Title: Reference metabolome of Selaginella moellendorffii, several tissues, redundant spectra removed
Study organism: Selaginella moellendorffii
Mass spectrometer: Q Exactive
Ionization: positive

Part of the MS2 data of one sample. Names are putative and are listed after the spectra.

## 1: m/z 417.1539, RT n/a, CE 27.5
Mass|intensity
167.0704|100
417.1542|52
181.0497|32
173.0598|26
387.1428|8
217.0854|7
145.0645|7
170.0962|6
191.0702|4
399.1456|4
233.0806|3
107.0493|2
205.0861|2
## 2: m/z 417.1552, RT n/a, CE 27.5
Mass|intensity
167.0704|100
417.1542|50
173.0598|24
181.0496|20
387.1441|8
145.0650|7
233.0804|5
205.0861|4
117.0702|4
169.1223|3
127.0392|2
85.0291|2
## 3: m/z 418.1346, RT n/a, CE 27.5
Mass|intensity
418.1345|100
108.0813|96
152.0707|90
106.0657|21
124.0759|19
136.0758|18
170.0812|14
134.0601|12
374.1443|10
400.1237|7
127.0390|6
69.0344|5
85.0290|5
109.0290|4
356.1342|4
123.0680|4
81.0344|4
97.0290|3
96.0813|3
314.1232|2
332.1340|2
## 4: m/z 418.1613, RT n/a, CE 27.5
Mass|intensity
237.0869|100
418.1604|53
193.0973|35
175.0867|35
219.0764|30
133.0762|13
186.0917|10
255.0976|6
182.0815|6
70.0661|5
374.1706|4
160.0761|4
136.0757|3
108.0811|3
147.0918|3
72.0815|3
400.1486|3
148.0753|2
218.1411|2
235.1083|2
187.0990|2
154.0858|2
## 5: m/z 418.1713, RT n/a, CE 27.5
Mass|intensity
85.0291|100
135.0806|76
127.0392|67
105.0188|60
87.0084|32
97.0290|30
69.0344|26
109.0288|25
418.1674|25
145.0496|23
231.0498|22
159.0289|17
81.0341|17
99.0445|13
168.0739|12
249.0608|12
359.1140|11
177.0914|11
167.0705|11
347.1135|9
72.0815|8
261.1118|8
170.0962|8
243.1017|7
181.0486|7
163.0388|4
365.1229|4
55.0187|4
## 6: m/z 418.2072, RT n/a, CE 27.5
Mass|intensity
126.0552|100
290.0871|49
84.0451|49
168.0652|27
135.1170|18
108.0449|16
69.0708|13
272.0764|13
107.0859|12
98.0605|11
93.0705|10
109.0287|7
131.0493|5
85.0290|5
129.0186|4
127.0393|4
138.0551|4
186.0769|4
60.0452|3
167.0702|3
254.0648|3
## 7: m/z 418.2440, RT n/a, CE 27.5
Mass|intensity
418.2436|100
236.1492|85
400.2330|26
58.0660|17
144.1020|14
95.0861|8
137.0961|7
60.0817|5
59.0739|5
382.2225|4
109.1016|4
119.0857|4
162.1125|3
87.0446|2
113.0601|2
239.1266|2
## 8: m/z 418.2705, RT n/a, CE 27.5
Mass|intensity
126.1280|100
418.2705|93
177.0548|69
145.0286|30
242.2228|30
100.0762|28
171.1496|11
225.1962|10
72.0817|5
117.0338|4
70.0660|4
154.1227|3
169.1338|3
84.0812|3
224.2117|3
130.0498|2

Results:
1 (417.1539): Composition C22H25O8+; not identified further. Likely class: Furanoid lignans. Confidence 0.99.
Candidates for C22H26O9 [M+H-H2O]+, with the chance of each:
34% Ciwujiatone, COc1cc(C(=O)C2COC(c3cc(OC)c(O)c(OC)c3)C2CO)cc(OC)c1O
66% something else
Peak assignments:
417.1542: C22H25O8+ (precursor)
217.0854: C13H13O3+
191.0702: C11H11O3+
181.0497: C9H9O4+
173.0598: C11H9O2+
167.0704: C9H11O3+
145.0645: C10H9O+
2 (417.1552): Composition C22H25O8+; not identified further. Likely class: Furanoid lignans.
Candidates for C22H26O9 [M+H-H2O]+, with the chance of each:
34% Ciwujiatone, COc1cc(C(=O)C2COC(c3cc(OC)c(O)c(OC)c3)C2CO)cc(OC)c1O
66% something else
Peak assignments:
417.1542: C22H25O8+ (precursor)
387.1441: C21H23O7+
233.0804: C13H13O4+
205.0861: C12H13O3+
181.0496: C9H9O4+
173.0598: C11H9O2+
167.0704: C9H11O3+
145.0650: C10H9O+
3 (418.1346): Composition C17H24NO11+; not identified further. Likely class: Pyridines and derivatives.
Peak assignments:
418.1345: C17H24NO11+ (precursor)
400.1237: C17H22NO10+
374.1443: C16H24NO9+
356.1342: C16H22NO8+
170.0812: C8H12NO3+
152.0707: C8H10NO2+
136.0758: C8H10NO+
134.0601: C8H8NO+
127.0390: C6H7O3+
124.0759: C7H10NO+
109.0290: C6H5O2+
108.0813: C7H10N+
106.0657: C7H8N+
85.0290: C4H5O2+
69.0344: C4H5O+
4 (418.1613): Ion formula probably C20H24N3O7+. Confidence 0.66.
Peak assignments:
418.1604: C20H24N3O7+ (precursor)
374.1706: C19H24N3O5+
255.0976: C11H15N2O5+
237.0869: C11H13N2O4+
219.0764: C11H11N2O3+
193.0973: C10H13N2O2+
186.0917: C12H12NO+
182.0815: C9H12NO3+
175.0867: C10H11N2O+
160.0761: C10H10NO+
133.0762: C8H9N2+
70.0661: C4H8N+
5 (418.1713): Composition C18H28NO10+; not identified further. Confidence 1.00.
Peak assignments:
418.1674: C18H28NO10+ (precursor)
365.1229: C18H21O8+
347.1135: C18H19O7+
261.1118: C15H17O4+
249.0608: C9H13O8+
243.1017: C15H15O3+
231.0498: C9H11O7+
177.0914: C11H13O2+
170.0962: C12H12N+
167.0705: C9H11O3+
163.0388: C9H7O3+
159.0289: C6H7O5+
145.0496: C6H9O4+
135.0806: C9H11O+
127.0392: C6H7O3+
109.0288: C6H5O2+
105.0188: C3H5O4+
99.0445: C5H7O2+
97.0290: C5H5O2+
87.0084: C3H3O3+
85.0291: C4H5O2+
81.0341: C5H5O+
69.0344: C4H5O+
6 (418.2072): Composition C19H32NO9+; not identified further. Confidence 0.93.
Peak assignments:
290.0871: C11H16NO8+
272.0764: C11H14NO7+
168.0652: C8H10NO3+
135.1170: C10H15+
131.0493: C9H7O+
129.0186: C5H5O4+
127.0393: C6H7O3+
126.0552: C6H8NO2+
109.0287: C6H5O2+
108.0449: C6H6NO+
107.0859: C8H11+
98.0605: C5H8NO+
93.0705: C7H9+
85.0290: C4H5O2+
84.0451: C4H6NO+
69.0708: C5H9+
7 (418.2440): Ion formula probably C20H36NO8+. Confidence 0.59.
Peak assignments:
418.2436: C20H36NO8+ (precursor)
400.2330: C20H34NO7+
382.2225: C20H32NO6+
236.1492: C10H22NO5+
144.1020: C7H14NO2+
137.0961: C9H13O+
119.0857: C9H11+
109.1016: C8H13+
95.0861: C7H11+
60.0817: C3H10N+
58.0660: C3H8N+
8 (418.2705): Composition C23H36N3O4+; not identified further.
Peak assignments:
418.2705: C23H36N3O4+ (precursor)
242.2228: C13H28N3O+
225.1962: C13H25N2O+
177.0548: C10H9O3+
171.1496: C9H19N2O+
145.0286: C9H5O2+
126.1280: C8H16N+
100.0762: C5H10NO+
72.0817: C4H10N+
